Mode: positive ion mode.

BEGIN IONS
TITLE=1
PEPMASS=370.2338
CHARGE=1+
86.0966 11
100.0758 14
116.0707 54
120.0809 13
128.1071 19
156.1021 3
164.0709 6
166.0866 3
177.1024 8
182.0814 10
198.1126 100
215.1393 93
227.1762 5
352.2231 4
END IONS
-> C18H32N3O5+; most likely C18H31N3O5 as [M+H]+. No structure assigned. Likely class: Carboxylic acids and derivatives. Eluted at 2.4 min.
Assigned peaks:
86.0966 C5H12N+
100.0758 C5H10NO+
116.0707 C5H10NO2+
120.0809 C8H10N+
128.1071 C7H14NO+
164.0709 C9H10NO2+
177.1024 C10H13N2O+ (C8H19NO4 lost)
182.0814 C9H12NO3+ (C9H20N2O2 lost)
198.1126 C10H16NO3+ (C8H16N2O2 lost)
215.1393 C10H19N2O3+ (C8H13NO2 lost)
227.1762 C12H23N2O2+ (C6H9NO3 lost)

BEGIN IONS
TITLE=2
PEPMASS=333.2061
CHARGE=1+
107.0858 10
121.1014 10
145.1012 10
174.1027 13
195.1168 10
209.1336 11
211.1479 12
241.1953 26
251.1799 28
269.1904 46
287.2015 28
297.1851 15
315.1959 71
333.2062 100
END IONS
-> C20H29O4+; most likely C20H28O4 as [M+H]+. No structure assigned. Eluted at 2.5 min.
Assigned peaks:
107.0858 C8H11+
121.1014 C9H13+
145.1012 C11H13+ (C9H16O4 lost)
211.1479 C16H19+ (C4H10O4 lost)
241.1953 C18H25+ (C2H4O4 lost)
251.1799 C19H23+ (CH6O4 lost)
269.1904 C19H25O+ (CH2O2 + H2O lost)
287.2015 C19H27O2+ (CH2O2 lost)
297.1851 C20H25O2+ (2 H2O lost)
315.1959 C20H27O3+ (H2O lost)
333.2062 C20H29O4+ precursor

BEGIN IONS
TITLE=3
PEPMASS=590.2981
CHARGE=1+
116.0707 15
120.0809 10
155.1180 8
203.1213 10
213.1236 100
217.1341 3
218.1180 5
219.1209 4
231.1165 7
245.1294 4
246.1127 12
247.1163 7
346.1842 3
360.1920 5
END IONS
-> C29H44N5O6S+; most likely C29H43N5O6S as [M+H]+. No structure assigned. Likely class: Polypeptides. Eluted at 2.5 min.
Structure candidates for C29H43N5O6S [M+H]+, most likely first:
CSCCC(NC(=O)C(N)C(C)C)C(=O)NC(Cc1ccccc1)C(=O)N1CCCC1C(=O)N1CCCC1C(=O)O (in silico) 0.20
none of these 0.80
Assigned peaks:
116.0707 C5H10NO2+
120.0809 C8H10N+
155.1180 C8H15N2O+
203.1213 C9H19N2OS+
213.1236 C10H17N2O3+
218.1180 C13H16NO2+
245.1294 C14H17N2O2+
246.1127 C14H16NO3+

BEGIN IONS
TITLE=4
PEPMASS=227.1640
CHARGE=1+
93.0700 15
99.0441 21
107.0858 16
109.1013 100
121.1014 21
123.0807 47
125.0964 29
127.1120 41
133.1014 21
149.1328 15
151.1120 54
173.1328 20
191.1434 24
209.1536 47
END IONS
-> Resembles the [M+H]+ spectrum of 7-methylidene-10-oxo-4-propan-2-ylundec-5-enoic acid (C=C(C=CC(CCC(=O)O)C(C)C)CCC(C)=O, m/z 253.1798); the precursor differs by -C2H2. (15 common, 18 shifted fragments) So [M+H]+ of C13H22O3. Treat the relationship as a lead only. Eluted at 2.5 min.
Assigned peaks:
93.0700 C7H9+ (C6H14O3 lost)
99.0441 C5H7O2+ (C8H16O lost)
107.0858 C8H11+ (C5H12O3 lost)
109.1013 C8H13+ (C5H10O3 lost)
121.1014 C9H13+ (C4H10O3 lost)
123.0807 C8H11O+ (C5H12O2 lost)
127.1120 C8H15O+ (C5H8O2 lost)
133.1014 C10H13+ (C3H10O3 lost)
149.1328 C11H17+ (C2H6O3 lost)
151.1120 C10H15O+ (C3H8O2 lost)
173.1328 C13H17+ (3 H2O lost)
191.1434 C13H19O+ (2 H2O lost)
209.1536 C13H21O2+ (H2O lost)

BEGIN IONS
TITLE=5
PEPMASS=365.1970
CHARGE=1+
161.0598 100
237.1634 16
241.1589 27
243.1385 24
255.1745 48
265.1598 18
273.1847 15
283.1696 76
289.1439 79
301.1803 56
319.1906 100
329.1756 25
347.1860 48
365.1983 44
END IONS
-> C20H29O6+; most likely C20H28O6 as [M+H]+. No structure assigned. Eluted at 2.5 min.
Assigned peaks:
161.0598 C10H9O2+
237.1634 C18H21+ (C2H8O6 lost)
241.1589 C17H21O+ (C3H8O5 lost)
243.1385 C16H19O2+ (C4H10O4 lost)
255.1745 C18H23O+ (C2H6O5 lost)
265.1598 C19H21O+ (CH8O5 lost)
273.1847 C18H25O2+ (C2H4O4 lost)
283.1696 C19H23O2+ (CH6O4 lost)
289.1439 C17H21O4+ (C3H8O2 lost)
301.1803 C19H25O3+ (CH2O2 + H2O lost)
319.1906 C19H27O4+ (CH2O2 lost)
329.1756 C20H25O4+ (2 H2O lost)
347.1860 C20H27O5+ (H2O lost)
365.1983 C20H29O6+ precursor

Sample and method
Sample origin: Mus musculus
MS platform: Q Exactive
This injection: material: feces
Title: IHCair BSH mouse fecal QE
Tags: mouse, fecal, hypoxia, bile salt hydrolase, bile
MassIVE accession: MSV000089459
